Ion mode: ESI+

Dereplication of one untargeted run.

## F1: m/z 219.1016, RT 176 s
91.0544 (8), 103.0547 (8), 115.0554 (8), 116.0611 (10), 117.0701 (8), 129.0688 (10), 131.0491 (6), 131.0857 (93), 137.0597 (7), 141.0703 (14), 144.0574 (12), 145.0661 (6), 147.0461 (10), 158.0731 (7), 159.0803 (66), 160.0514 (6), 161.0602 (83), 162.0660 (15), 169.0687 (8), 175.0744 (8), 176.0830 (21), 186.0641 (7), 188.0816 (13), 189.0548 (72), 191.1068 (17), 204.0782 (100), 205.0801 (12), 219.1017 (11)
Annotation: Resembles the [M+H-H2O]+ spectrum of 3,4,5-Trimethoxycinnamic acid (COc1cc(C=CC(=O)O)cc(OC)c1OC, m/z 221.0808); the precursor differs by +CH2 -O. Ion formula C13H15O3+. The scaffold is a hypothesis.

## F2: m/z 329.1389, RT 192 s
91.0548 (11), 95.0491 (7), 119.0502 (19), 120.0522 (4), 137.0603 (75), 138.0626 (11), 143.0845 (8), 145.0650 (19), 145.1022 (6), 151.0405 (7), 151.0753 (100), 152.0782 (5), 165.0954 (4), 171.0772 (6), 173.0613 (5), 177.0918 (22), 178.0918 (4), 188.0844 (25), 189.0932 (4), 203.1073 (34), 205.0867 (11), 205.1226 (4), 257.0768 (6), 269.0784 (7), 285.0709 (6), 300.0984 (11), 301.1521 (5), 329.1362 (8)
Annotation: Assigned ions: 203.1073 C13H15O2+, 151.0753 C9H11O2+, 137.0603 C8H9O2+. The ion is C19H21O5+.

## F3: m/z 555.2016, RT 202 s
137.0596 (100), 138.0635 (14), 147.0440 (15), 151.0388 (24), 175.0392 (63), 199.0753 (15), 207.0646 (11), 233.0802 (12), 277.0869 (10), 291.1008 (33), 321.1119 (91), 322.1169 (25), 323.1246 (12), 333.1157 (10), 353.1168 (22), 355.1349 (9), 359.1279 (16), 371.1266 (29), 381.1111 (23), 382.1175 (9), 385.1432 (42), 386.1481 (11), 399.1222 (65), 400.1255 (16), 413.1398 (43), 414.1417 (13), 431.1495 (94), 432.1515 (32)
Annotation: Fragments: 431.1495 C26H23O6+, 137.0596 C8H9O2+. Likely formula C33H30O8 ([M+H]+, ion C33H31O8+).

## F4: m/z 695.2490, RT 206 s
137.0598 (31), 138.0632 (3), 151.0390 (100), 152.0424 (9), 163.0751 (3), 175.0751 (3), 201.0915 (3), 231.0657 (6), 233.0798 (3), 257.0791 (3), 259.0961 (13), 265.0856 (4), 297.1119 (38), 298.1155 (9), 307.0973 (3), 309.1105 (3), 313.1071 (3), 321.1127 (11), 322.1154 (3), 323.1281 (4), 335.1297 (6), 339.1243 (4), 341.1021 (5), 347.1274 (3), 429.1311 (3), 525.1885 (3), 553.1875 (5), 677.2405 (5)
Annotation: The ion is C40H39O11+.

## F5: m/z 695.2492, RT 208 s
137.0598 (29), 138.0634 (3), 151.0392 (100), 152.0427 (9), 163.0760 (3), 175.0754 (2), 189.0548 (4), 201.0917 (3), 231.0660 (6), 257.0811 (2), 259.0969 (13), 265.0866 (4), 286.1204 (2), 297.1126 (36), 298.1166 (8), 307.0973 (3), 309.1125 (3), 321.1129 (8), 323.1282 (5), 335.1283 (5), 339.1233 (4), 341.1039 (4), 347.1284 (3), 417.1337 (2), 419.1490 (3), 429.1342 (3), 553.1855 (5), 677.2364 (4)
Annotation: The ion is C40H39O11+.

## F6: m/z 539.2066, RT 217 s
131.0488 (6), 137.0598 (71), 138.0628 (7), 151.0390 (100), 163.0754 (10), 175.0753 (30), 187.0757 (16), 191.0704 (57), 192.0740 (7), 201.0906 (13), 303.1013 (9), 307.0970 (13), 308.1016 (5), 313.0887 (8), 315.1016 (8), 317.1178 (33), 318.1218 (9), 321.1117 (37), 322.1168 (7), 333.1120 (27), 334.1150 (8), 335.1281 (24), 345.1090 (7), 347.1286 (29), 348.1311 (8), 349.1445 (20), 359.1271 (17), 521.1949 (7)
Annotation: Fragments: 321.1117 C20H17O4+, 191.0704 C11H11O3+, 151.0390 C8H7O3+, 137.0598 C8H9O2+. Formula only (level 4): ion C33H31O7+; adduct uncertain.

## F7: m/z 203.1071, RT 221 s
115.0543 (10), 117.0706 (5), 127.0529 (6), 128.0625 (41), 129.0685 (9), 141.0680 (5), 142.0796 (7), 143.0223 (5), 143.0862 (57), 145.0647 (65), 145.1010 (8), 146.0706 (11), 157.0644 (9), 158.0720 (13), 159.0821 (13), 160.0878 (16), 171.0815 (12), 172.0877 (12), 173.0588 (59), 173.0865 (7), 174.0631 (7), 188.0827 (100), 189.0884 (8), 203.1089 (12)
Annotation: Fragment formulas: 171.0815 C12H11O+, 145.0647 C10H9O+, 143.0862 C11H11+. The ion is C13H15O2+. Class: Naphthalenes.

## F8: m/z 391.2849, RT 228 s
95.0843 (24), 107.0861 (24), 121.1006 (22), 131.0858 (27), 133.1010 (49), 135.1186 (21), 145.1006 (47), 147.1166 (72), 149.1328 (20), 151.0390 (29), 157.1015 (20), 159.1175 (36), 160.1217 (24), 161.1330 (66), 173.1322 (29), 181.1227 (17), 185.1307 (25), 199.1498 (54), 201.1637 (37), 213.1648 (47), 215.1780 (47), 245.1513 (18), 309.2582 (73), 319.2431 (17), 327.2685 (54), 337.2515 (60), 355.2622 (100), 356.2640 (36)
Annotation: Putatively 12-Ketolithocholic acid (C24H38O4, [M+H]+): CC(CCC(=O)O)C1CCC2C3CCC4CC(O)CCC4(C)C3CC(=O)C12C

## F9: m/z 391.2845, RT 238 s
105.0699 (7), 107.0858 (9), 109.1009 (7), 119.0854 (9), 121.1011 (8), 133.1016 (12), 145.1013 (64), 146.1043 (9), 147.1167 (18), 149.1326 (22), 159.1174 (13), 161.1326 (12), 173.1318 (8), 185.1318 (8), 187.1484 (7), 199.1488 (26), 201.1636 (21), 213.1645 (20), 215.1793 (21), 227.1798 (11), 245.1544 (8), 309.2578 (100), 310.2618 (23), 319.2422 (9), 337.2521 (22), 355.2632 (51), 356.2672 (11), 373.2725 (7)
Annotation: Level 2: 12-Ketolithocholic acid | C24H38O4 | [M+H]+ | CC(CCC(=O)O)C1CCC2C3CCC4CC(O)CCC4(C)C3CC(=O)C12C

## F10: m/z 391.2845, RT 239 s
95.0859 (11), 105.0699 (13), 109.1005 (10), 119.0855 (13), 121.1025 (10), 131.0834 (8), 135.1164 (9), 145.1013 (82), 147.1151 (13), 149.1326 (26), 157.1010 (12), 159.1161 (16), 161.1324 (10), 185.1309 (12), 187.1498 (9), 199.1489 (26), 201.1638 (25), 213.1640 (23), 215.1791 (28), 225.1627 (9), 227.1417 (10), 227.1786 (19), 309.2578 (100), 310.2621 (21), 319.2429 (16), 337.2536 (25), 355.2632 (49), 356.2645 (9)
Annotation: Fragments: 309.2578 C23H33+, 145.1013 C11H13+. Putatively 12-Ketolithocholic acid (C24H38O4, [M+H]+): CC(CCC(=O)O)C1CCC2C3CCC4CC(O)CCC4(C)C3CC(=O)C12C. Compound class: Steroids and steroid derivatives.

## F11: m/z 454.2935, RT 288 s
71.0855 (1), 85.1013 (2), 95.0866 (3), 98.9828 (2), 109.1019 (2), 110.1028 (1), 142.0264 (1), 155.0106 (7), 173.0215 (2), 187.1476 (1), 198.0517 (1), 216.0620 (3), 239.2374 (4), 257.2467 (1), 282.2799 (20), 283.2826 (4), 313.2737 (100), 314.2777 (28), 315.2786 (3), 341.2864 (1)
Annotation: Assigned ions: 313.2737 C19H37O3+, 282.2799 C18H36NO+. LPE 16:0, C21H44NO7P, [M+H]+; lysophosphatidylethanolamine by its class-specific fragments.

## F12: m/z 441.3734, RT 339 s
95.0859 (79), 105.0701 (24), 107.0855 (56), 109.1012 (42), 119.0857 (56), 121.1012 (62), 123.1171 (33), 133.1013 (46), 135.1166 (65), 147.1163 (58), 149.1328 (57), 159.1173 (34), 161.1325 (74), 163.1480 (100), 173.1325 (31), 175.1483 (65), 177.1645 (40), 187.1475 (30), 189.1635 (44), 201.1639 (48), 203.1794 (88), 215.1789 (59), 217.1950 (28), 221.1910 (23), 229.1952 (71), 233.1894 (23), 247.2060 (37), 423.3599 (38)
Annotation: Putatively Soyaspongenol C (C30H48O2, [M+H]+): CC1(C)C=CC2(C)CCC3(C)C(=CCC4C5(C)CCC(O)C(C)(CO)C5CCC43C)C2C1 A positional isomer or stereoisomer could give the same spectrum. Belongs to Lipids and lipid-like molecules / Prenol lipids.

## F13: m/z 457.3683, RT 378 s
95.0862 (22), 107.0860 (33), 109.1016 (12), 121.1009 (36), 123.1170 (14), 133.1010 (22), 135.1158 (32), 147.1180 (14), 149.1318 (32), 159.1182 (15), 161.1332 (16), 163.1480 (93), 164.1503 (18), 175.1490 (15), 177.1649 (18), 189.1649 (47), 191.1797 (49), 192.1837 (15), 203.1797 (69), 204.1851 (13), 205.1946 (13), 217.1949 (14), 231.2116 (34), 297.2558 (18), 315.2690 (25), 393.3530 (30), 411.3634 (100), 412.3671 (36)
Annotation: Likely formula C30H48O3 ([M+H]+, ion C30H49O3+). Class: Prenol lipids.
Candidates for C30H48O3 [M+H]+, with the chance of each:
- Oleanolic acid, CC1(C)CCC2(C(=O)O)CCC3(C)C(=CCC4C5(C)CCC(O)C(C)(C)C5CCC43C)C2C1: 0.30
- Ursolic acid, CC1CCC2(C(=O)O)CCC3(C)C(=CCC4C5(C)CCC(O)C(C)(C)C5CCC43C)C2C1C: 0.15
- CC(C)=C1CCC2(C(=O)O)CCC3(C)C(CCC4C5(C)CCC(O)C(C)(C)C5CCC43C)C12: 0.08
- 28-oxoallobetulin, CC1(C)CCC23CCC4(C)C(CCC5C6(C)CCC(O)C(C)(C)C6CCC54C)C2C1OC3=O: 0.04
- Maprounic acid, CC1(C)CCC2(C(=O)O)CC=C3C(C)(CCC4C3(C)CCC3C(C)(C)C(O)CCC43C)C2C1: 0.03
- not listed: 0.40

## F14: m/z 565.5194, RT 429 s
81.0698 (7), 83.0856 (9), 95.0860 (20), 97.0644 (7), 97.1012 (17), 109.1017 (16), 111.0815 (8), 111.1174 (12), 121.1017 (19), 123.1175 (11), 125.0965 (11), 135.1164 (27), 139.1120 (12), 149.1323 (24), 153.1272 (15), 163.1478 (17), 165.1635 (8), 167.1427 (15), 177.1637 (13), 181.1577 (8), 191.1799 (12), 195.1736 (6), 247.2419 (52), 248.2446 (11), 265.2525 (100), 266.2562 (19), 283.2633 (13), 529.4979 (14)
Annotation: Assigned ions: 265.2525 C18H33O+, 247.2419 C18H31+, 135.1164 C10H15+. The ion is C36H69O4+.

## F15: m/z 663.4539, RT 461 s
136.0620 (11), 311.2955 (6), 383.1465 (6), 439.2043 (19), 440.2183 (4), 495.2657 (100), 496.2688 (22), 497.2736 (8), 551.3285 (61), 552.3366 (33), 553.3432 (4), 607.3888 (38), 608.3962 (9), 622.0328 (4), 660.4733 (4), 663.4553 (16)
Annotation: Main product ions: 551.3285 C34H48O4P+, 495.2657 C30H40O4P+, 439.2043 C26H32O4P+. C42H63O4P, seen as [M+H]+. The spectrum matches Tris(2,4-di-tert-butylphenyl)phosphate, CC(C)(C)c1ccc(OP(=O)(Oc2ccc(C(C)(C)C)cc2C(C)(C)C)Oc2ccc(C(C)(C)C)cc2C(C)(C)C)c(C(C)(C)C)c1 (MSI level 2). Belongs to Organic acids and derivatives / Organic phosphoric acids and derivatives.
